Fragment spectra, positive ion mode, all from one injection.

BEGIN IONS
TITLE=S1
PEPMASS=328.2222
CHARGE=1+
55.0544 9 C4H7+
57.0335 5 C3H5O+
67.0541 9 C5H7+
69.0698 5 C5H9+
70.0649 8 C4H8N+
79.0541 5 C6H7+
81.0698 11 C6H9+
86.0710 5 C3H8N3+
86.0961 6 C5H12N+
93.0694 5 C7H9+
95.0853 8 C7H11+
107.0492 5 C7H7O+
107.0848 6 C8H11+
114.0660 100 C4H8N3O+
116.0705 5
123.0802 9 C8H11O+
125.0958 9 C8H13O+
151.0500 7 C7H7N2O2+
251.1103 6
282.1433 5
293.1201 6
328.2215 63 C16H30N3O4+ (precursor)
END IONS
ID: The ion is C16H30N3O4+. Another ion of the same compound would help confirm this. Estimated probability 0.93. Observed at 4.3 min.

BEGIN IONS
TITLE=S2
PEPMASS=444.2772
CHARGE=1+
56.0497 68 C3H6N+
61.0108 26 C2H5S+
67.0541 34 C5H7+
79.0541 29 C6H7+
81.0698 47 C6H9+
91.0542 19 C7H7+
93.0698 26 C7H9+
95.0854 29 C7H11+
102.0547 66 C4H8NO2+
104.0526 88 C4H10NS+
107.0854 24 C8H11+
119.0853 15 C9H11+
121.1011 16 C9H13+
133.0318 79 C5H9O2S+
145.0279 23 C9H5O2+
146.0315 17
150.0580 100 C5H12NO2S+
177.0539 34 C10H9O3+
178.0579 24
179.0606 17
346.1857 14
444.2807 29 C23H42NO5S+ (precursor)
END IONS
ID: Level 4: C23H42NO5S+. Observed at 4.8 min.

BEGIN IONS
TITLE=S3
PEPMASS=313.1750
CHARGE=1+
67.0541 12 C5H7+
79.0540 10 C6H7+
81.0696 11 C6H9+
86.0962 21 C5H12N+
93.0697 12 C7H9+
94.0649 35 C6H8N+
105.0696 9 C8H9+
110.0598 24 C6H8NO+
112.0755 11 C6H10NO+
120.0802 23 C8H10N+
124.0754 15 C7H10NO+
136.0753 53 C8H10NO+
138.0908 13 C8H12NO+
154.0859 100 C8H12NO2+
164.0707 19 C9H10NO2+
249.1589 11 C14H21N2O2+
267.1011 12
267.1693 7 C14H23N2O3+
277.2145 14
295.0950 29
295.1640 20 C15H23N2O4+
313.1788 8 C15H25N2O5+ (precursor)
END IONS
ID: Formula C15H24N2O5 ([M+H]+), rings plus double bonds: 5. No structure assigned. Observed at 4.6 min.

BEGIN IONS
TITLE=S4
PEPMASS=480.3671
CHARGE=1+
81.0697 12 C6H9+
91.0641 9
93.0698 18 C7H9+
95.0854 16 C7H11+
105.0695 16 C8H9+
107.0854 16 C8H11+
109.1011 9
119.0857 12 C9H11+
121.1012 10 C9H13+
131.0852 10 C10H11+
135.1167 12 C10H15+
145.1008 10 C11H13+
147.1167 14 C11H15+
159.1171 19 C12H15+
213.1635 13 C16H21+
227.1786 13 C17H23+
239.1791 9 C18H23+
253.1938 12 C19H25+
255.2098 12 C19H27+
295.2410 13
409.3080 100 C28H41O2+
427.3195 46 C28H43O3+
END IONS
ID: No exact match. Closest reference: 3-Dehydrocholic acid, CC(CCC(=O)O)C1CCC2C3C(O)CC4CC(=O)CCC4(C)C3CC(O)C12C ([M+NH4]+ 424.3057), shifted by +56.0626 (+C4H8). That gives C28H46O5 ([M+NH4]+). The formula is firmer than the structure. Observed at 6.9 min.

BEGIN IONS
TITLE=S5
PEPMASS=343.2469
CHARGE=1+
55.0544 21 C4H7+
57.0701 11 C4H9+
67.0542 40 C5H7+
69.0698 28 C5H9+
79.0540 26 C6H7+
81.0697 53 C6H9+
83.0853 13 C6H11+
93.0698 28 C7H9+
95.0854 42 C7H11+
97.1013 11 C7H13+
105.0699 14 C8H9+
107.0852 19 C8H11+
109.1011 23 C8H13+
119.0857 11 C9H11+
121.1011 28 C9H13+
133.1008 15 C10H13+
135.1165 13 C10H15+
153.0910 13 C9H13O2+
257.1884 11
275.1999 44
293.2104 100
325.2370 27 C19H33O4+
END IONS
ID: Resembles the [M+H]+ spectrum of FA 18:2;O (m/z 297.2424); the precursor differs by +CH2O2. That gives C19H34O5 ([M+H]+). The formula is firmer than the structure. Observed at 6.0 min.

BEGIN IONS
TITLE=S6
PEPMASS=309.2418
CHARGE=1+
55.0544 24 C4H7+
67.0542 54 C5H7+
69.0698 21 C5H9+
79.0541 38 C6H7+
81.0698 52 C6H9+
83.0853 20 C6H11+
93.0697 47 C7H9+
95.0854 41 C7H11+
97.1013 13 C7H13+
105.0698 18 C8H9+
107.0854 25 C8H11+
109.1011 13 C8H13+
121.1010 54 C9H13+
133.1010 20 C10H13+
135.1165 40 C10H15+
145.1010 13 C11H13+
147.1169 14 C11H15+
149.1326 14 C11H17+
151.1112 13 C10H15O+
259.2053 15 C18H27O+
277.2156 100 C18H29O2+
309.2403 46 C19H33O3+ (precursor)
END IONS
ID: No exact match. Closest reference: FA 18:3;O ([M+H]+ 295.2268), shifted by +14.0157 (+CH2). Ion C19H33O3+, neutral C19H32O3. Reads as one more CH2 (methylated form or homolog). The link is tentative. Observed at 6.7 min.

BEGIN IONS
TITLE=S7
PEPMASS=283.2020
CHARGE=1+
55.0180 4
67.0543 4 C5H7+
69.0699 4 C5H9+
70.0649 4 C4H8N+
79.0542 3
81.0698 6 C6H9+
82.0649 52 C5H8N+
84.0806 100 C5H10N+
91.0543 3
93.0695 4 C7H9+
95.0491 4
98.0598 10 C5H8NO+
107.0852 4 C8H11+
124.0753 4
130.0858 15 C6H12NO2+
154.1222 5 C9H16NO+
156.1381 7 C9H18NO+
192.1745 4
202.1581 6 C14H20N+
219.1852 13 C14H23N2+
237.1955 26 C14H25N2O+
283.2009 42 C15H27N2O3+ (precursor)
END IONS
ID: The ion is C15H27N2O3+. Likely class: Carboxylic acids and derivatives. Estimated probability 0.96. Observed at 4.3 min.

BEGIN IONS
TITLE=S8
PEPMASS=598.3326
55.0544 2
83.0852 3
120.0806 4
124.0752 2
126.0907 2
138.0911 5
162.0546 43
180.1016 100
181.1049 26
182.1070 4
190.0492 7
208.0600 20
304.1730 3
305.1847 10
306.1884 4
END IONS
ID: Unassigned. Observed at 6.1 min.

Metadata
Organism: Mus musculus
MS platform: Q Exactive
Study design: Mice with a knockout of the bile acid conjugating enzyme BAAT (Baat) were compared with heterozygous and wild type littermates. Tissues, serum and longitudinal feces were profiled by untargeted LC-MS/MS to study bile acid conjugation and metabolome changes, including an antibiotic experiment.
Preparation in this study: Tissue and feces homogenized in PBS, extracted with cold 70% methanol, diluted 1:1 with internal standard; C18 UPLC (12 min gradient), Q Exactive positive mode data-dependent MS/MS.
Material: feces
Extract: 70% methanol
Genotype: heterozygous Baat knockout
Project: BAAT knockout mouse metabolome
